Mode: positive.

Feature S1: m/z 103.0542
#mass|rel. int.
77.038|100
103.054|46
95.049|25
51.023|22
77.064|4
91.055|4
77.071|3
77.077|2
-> Ion formula C8H7+; adduct and structure open. (p = 1.00). RT = 86 s.
Annotated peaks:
- m/z 103.054 precursor
- m/z 77.038 C6H5+ loss of C2H2
- m/z 51.023 C4H3+ loss of C4H4

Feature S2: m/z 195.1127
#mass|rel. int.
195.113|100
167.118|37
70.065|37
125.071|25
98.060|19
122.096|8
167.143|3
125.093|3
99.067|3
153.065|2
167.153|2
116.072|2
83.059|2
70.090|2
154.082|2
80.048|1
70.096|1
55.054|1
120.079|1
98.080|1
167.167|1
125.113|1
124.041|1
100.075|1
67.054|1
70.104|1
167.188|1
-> Ion formula C10H15N2O2+; adduct and structure open. Class: Carboxylic acids and derivatives. (p = 1.00). RT = 60 s.
Annotated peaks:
- m/z 195.113 precursor
- m/z 167.118 C9H15N2O+ loss of CO
- m/z 125.071 C6H9N2O+ loss of C4H6O
- m/z 122.096 C8H12N+ loss of C2H3NO2
- m/z 98.060 C5H8NO+ loss of C5H7NO
- m/z 70.065 C4H8N+ loss of C6H7NO2

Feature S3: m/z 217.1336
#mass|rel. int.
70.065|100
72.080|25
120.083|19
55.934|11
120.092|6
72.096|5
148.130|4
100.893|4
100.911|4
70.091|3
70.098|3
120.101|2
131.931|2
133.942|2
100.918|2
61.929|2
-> Likely formula C13H16N2O ([M+H]+, ion C13H17N2O+). (p = 0.91). RT = 258 s.
Annotated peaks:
- m/z 72.080 C4H10N+ loss of C9H7NO
- m/z 70.065 C4H8N+ loss of C9H9NO

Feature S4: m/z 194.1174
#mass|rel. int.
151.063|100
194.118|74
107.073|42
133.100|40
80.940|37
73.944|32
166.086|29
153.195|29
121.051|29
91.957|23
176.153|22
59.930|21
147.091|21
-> Likely formula C11H15NO2 ([M+H]+, ion C11H16NO2+). (p = 0.93). RT = 599 s.
Annotated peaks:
- m/z 194.118 precursor
- m/z 166.086 C9H12NO2+ loss of C2H4
- m/z 151.063 C8H9NO2+•
- m/z 133.100 C10H13+ loss of CH3NO2
- m/z 121.051 C7H7NO+•
- m/z 107.073 C7H9N+•
Ranked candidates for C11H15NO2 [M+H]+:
- Ethyl 4-(dimethylamino)benzoate, CCOC(=O)c1ccc(N(C)C)cc1: 0.43
- ethyl 3-methyl-4-(methylamino)benzoate, CCOC(=O)c1ccc(NC)c(C)c1: 0.06
- not listed: 0.51

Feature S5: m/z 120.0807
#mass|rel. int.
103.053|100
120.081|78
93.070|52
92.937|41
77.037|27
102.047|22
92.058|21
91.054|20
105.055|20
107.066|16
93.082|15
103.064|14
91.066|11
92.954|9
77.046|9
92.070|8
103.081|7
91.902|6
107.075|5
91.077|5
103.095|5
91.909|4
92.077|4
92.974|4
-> Ion formula C8H10N+; adduct and structure open. (p = 0.98). RT = 304 s.
Annotated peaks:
- m/z 120.081 precursor
- m/z 103.053 C8H7+ loss of NH3
- m/z 102.047 C8H6+•
- m/z 93.070 C7H9+ loss of HCN
- m/z 91.054 C7H7+ loss of CH3N

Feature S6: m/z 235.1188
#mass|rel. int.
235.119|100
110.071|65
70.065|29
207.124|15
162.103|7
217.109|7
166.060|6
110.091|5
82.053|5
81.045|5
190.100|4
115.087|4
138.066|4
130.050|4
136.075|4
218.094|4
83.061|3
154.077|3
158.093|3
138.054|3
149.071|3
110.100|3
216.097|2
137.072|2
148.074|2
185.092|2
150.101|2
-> Ion formula C11H15N4O2+; adduct and structure open. Class: Carboxylic acids and derivatives. (p = 1.00). RT = 48 s.
Annotated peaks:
- m/z 235.119 precursor
- m/z 217.109 C11H13N4O+ loss of H2O
- m/z 207.124 C10H15N4O+ loss of CO
- m/z 166.060 C7H8N3O2+ loss of C4H7N
- m/z 162.103 C9H12N3+ loss of C2H3NO2
- m/z 158.093 C6H12N3O2+ loss of C5H3N
- m/z 149.071 C8H9N2O+ loss of C3H6N2O
- m/z 138.066 C6H8N3O+ loss of C5H7NO
- m/z 138.054 C7H8NO2+ loss of C4H7N3
- m/z 136.075 C8H10NO+ loss of C3H5N3O
- m/z 115.087 C5H11N2O+ loss of C6H4N2O
- m/z 110.071 C5H8N3+ loss of C6H7NO2
- m/z 83.061 C4H7N2+ loss of C7H8N2O2
- m/z 81.045 C4H5N2+ loss of C7H10N2O2
- m/z 70.065 C4H8N+ loss of C7H7N3O2

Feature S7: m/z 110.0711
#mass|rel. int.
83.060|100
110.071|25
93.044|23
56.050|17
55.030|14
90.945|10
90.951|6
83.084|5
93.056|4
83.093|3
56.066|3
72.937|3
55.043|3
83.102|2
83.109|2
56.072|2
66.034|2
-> Likely formula C5H7N3 ([M+H]+, ion C5H8N3+). (p = 0.90). RT = 68 s.
Annotated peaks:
- m/z 110.071 precursor
- m/z 93.044 C5H5N2+ loss of NH3
- m/z 83.060 C4H7N2+ loss of HCN
- m/z 56.050 C3H6N+ loss of C2H2N2
- m/z 55.030 C2H3N2+ loss of C3H5N
Ranked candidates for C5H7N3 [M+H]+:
- 2-(1H-imidazol-5-yl)ethenamine, NC=Cc1cnc[nH]1: 0.07
- 3,4-diaminopyridine, N=c1cc[nH]cc1N: 0.06
- 5-ethenyl-1H-imidazol-4-amine, C=Cc1[nH]cnc1N: 0.03
- not listed: 0.84

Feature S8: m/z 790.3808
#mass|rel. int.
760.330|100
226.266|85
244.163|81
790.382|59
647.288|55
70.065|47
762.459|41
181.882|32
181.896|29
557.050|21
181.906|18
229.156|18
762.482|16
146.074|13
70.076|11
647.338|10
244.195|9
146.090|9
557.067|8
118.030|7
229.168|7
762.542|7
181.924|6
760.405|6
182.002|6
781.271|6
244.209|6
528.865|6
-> No confident match or formula. RT = 319 s

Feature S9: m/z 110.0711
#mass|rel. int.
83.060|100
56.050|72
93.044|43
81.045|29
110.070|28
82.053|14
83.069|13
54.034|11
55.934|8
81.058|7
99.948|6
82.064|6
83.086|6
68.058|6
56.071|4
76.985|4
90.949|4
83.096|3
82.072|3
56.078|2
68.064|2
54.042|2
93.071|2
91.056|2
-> Ion formula C5H8N3+; adduct and structure open. Possibly formed in the source. (p = 1.00). RT = 49 s.
Annotated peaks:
- m/z 110.070 precursor
- m/z 93.044 C5H5N2+ loss of NH3
- m/z 83.060 C4H7N2+ loss of HCN
- m/z 81.045 C4H5N2+ loss of CH3N
- m/z 56.050 C3H6N+ loss of C2H2N2
- m/z 54.034 C3H4N+ loss of C2H4N2

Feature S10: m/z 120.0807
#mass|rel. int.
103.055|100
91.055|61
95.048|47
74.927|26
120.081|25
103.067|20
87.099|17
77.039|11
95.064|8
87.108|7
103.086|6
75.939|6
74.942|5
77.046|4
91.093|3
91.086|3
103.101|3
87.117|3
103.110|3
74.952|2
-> Ion formula C8H10N+; adduct and structure open. (p = 1.00). RT = 280 s.
Annotated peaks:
- m/z 120.081 precursor
- m/z 103.055 C8H7+ loss of NH3
- m/z 91.055 C7H7+ loss of CH3N
- m/z 77.039 C6H5+ loss of C2H5N

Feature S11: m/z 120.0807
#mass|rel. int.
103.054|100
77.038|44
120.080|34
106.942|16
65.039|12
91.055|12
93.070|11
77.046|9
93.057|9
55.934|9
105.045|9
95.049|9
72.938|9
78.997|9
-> Ion formula C8H10N+; adduct and structure open. (p = 0.92). RT = 91 s.
Annotated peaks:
- m/z 120.080 precursor
- m/z 103.054 C8H7+ loss of NH3
- m/z 93.070 C7H9+ loss of HCN
- m/z 91.055 C7H7+ loss of CH3N
- m/z 77.038 C6H5+ loss of C2H5N
- m/z 65.039 C5H5+ loss of C3H5N

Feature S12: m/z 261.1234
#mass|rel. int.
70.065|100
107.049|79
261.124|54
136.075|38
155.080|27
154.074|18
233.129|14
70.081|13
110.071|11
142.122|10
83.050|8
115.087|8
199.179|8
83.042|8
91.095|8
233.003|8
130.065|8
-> C14H16N2O3, [M+H]+: cyclo(tyrosyl-prolyl) or an isomer (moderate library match). O=C1C(Cc2ccc(O)cc2)N=C(O)C2CCCN12. Compound class: Organic acids and derivatives > Carboxylic acids and derivatives. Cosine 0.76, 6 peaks. RT = 196 s.
Annotated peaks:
- m/z 261.124 precursor
- m/z 233.129 C13H17N2O2+ loss of CO
- m/z 154.074 C7H10N2O2+•
- m/z 136.075 C8H10NO+ loss of C6H7NO2
- m/z 107.049 C7H7O+ loss of C7H10N2O2
- m/z 70.065 C4H8N+ loss of C10H9NO3

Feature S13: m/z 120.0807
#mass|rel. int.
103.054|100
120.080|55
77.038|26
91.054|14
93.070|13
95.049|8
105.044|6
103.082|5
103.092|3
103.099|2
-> Ion formula C8H10N+; adduct and structure open. (p = 1.00). RT = 86 s.
Annotated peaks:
- m/z 120.080 precursor
- m/z 103.054 C8H7+ loss of NH3
- m/z 93.070 C7H9+ loss of HCN
- m/z 91.054 C7H7+ loss of CH3N
- m/z 77.038 C6H5+ loss of C2H5N

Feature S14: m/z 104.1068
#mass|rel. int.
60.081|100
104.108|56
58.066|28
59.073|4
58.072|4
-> Choline, C[N+](C)(C)CCO; C5H14NO, [M]+. No standard was run. Class: Organonitrogen compounds. (p = 0.93). RT = 37 s.
Annotated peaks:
- m/z 104.108 precursor
- m/z 60.081 C3H10N+ protonated trimethylamine
- m/z 58.066 C3H8N+ dimethyliminium
Ranked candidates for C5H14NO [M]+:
- Choline, C[N+](C)(C)CCO: 0.93
- not listed: 0.07

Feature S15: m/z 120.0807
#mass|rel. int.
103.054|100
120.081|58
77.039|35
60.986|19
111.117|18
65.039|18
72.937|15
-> Ion formula C8H10N+; adduct and structure open. (p = 1.00). RT = 255 s.
Annotated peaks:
- m/z 120.081 precursor
- m/z 103.054 C8H7+ loss of NH3
- m/z 77.039 C6H5+ loss of C2H5N
- m/z 65.039 C5H5+ loss of C3H5N

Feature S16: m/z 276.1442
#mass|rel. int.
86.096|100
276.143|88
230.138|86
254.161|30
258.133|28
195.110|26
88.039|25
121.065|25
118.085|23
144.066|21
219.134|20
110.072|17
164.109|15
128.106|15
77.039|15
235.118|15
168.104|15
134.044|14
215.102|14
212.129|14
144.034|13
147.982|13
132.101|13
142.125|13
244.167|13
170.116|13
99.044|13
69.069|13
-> Likely formula C12H21NO6 ([M+H]+, ion C12H22NO6+). Class: Carboxylic acids and derivatives. (p = 0.96). RT = 54 s.
Annotated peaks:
- m/z 276.143 precursor
- m/z 258.133 C12H20NO5+ loss of H2O
- m/z 235.118 C10H19O6+ loss of C2H3N
- m/z 230.138 C11H20NO4+ loss of CH2O2
- m/z 212.129 C11H18NO3+ loss of CH2O2 + H2O
- m/z 144.066 C6H10NO3+ loss of C6H12O3
- m/z 134.044 C4H8NO4+ loss of C8H14O2
- m/z 132.101 C6H14NO2+ loss of C6H8O4
- m/z 128.106 C7H14NO+ loss of C5H8O5
- m/z 121.065 C8H9O+ loss of C4H13NO5
- m/z 118.085 C5H12NO2+ loss of C7H10O4
- m/z 99.044 C5H7O2+ loss of C7H15NO4
- m/z 88.039 C3H6NO2+ loss of C9H16O4
- m/z 86.096 C5H12N+ loss of C7H10O6
- m/z 77.039 C6H5+ loss of C6H17NO6
- m/z 69.069 C5H9+

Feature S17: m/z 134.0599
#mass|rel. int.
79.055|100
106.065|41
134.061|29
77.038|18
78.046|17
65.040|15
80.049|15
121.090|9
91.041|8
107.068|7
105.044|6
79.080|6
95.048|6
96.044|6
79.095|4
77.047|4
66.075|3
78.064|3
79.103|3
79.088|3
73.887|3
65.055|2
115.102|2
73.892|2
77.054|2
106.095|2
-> Ion formula C8H8NO+; adduct and structure open. (p = 0.98). RT = 594 s.
Annotated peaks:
- m/z 134.061 precursor
- m/z 106.065 C7H8N+ loss of CO
- m/z 96.044 C5H6NO+ loss of C3H2
- m/z 80.049 C5H6N+ loss of C3H2O
- m/z 79.055 C6H7+ loss of C2HNO
- m/z 78.046 C6H6+•
- m/z 77.038 C6H5+ loss of C2H3NO

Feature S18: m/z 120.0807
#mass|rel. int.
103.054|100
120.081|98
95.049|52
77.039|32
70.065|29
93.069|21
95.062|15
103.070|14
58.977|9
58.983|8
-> Ion formula C8H10N+; adduct and structure open. (p = 1.00). RT = 274 s.
Annotated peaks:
- m/z 120.081 precursor
- m/z 103.054 C8H7+ loss of NH3
- m/z 93.069 C7H9+ loss of HCN
- m/z 77.039 C6H5+ loss of C2H5N
- m/z 70.065 C4H8N+ loss of C4H2

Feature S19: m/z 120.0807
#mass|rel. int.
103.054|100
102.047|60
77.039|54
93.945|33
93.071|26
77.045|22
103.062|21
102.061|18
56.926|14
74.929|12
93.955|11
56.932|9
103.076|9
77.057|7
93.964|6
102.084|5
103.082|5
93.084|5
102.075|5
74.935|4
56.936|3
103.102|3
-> Ion formula C8H10N+; adduct and structure open. (p = 0.91). RT = 226 s.
Annotated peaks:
- m/z 103.054 C8H7+ loss of NH3
- m/z 102.047 C8H6+•
- m/z 77.039 C6H5+ loss of C2H5N

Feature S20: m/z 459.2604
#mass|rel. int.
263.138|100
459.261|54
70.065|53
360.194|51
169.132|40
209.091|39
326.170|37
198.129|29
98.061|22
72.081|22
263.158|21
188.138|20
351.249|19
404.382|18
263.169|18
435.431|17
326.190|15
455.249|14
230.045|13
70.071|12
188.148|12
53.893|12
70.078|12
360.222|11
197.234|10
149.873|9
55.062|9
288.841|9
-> Likely formula C24H34N4O5 ([M+H]+, ion C24H35N4O5+). (p = 0.96). RT = 301 s.
Annotated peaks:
- m/z 459.261 precursor
- m/z 326.170 C15H24N3O5+ loss of C9H11N
- m/z 263.158 C11H23N2O5+ loss of C13H12N2
- m/z 263.138 C14H19N2O3+ loss of C10H16N2O2
- m/z 230.045 C12H8NO4+
- m/z 209.091 C10H13N2O3+
- m/z 198.129 C14H16N+
- m/z 188.138 C8H18N3O2+
- m/z 98.061 C5H8NO+
- m/z 72.081 C4H10N+
- m/z 70.065 C4H8N+
Ranked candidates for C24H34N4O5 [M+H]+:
- CC(C)C(N)C(=O)N1CCCC1C(=O)N1CCCC1C(=O)NC(Cc1ccccc1)C(=O)O (in silico): 0.19
- not listed: 0.81

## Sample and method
Species: Bacillus subtilis
Acquired on: 6545 Q-TOF LC/MS
Preparation in this study: Culture extracts analysed by LC-MS/MS on an Agilent 6545 Q-TOF.
This injection: strain: NCIB 3610
Study: Bacillus subtilis 3610 TTC induction preliminary results v1
MassIVE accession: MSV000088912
